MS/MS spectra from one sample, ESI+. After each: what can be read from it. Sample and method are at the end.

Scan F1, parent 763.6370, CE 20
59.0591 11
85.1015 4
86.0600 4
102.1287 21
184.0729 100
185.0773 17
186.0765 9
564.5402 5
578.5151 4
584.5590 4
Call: The ion is C42H88N2O7P+. (p = 0.94). It comes off at 11.7 min.
Annotated peaks: 184.0729 = C5H15NO4P+; 102.1287 = C6H16N+; 86.0600 = C4H8NO+; 59.0591 = C2H7N2+

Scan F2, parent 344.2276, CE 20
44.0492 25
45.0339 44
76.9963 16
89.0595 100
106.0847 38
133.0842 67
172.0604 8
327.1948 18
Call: The ion is C14H34NO8+. Class: Organooxygen compounds. (p = 0.99). It comes off at 11.3 min.
Annotated peaks: 172.0604 = C7H10NO4+; 133.0842 = C6H13O3+; 89.0595 = C4H9O2+; 45.0339 = C2H5O+

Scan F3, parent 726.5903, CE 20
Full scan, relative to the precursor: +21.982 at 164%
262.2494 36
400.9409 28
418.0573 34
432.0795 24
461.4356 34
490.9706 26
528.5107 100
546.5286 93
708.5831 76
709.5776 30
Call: Lipid HexCer 36:2;O2 (C42H79NO8, [M+H]+); chains and positions are not fixed. (p = 1.00). It comes off at 7.8 min.
Annotated peaks: 708.5831 = C42H78NO7+ loss of H2O; 546.5286 = C36H68NO2+; 528.5107 = C36H66NO+; 461.4356 = C31H57O2+

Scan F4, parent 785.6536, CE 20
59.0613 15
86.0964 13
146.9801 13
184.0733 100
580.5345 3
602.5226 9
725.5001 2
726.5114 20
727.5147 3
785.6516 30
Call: Lipid SM 40:2;O2 (C45H89N2O6P, [M+H]+); chains and positions are not fixed. (p = 0.94). It comes off at 11.4 min.
Annotated peaks: 785.6516 = precursor; 602.5226 = C35H73NO4P+; 86.0964 = C5H12N+; 59.0613 = C2H7N2+

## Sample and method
Species named by the depositors: Mesocricetus auratus
MS platform: Agilent 6545 QTOF
This injection: chromatography: Reversed phase; Agilent InfinityLab Poroshell 120 EC-C18 (100 x 3mm,2.7um); material: Brain
Study: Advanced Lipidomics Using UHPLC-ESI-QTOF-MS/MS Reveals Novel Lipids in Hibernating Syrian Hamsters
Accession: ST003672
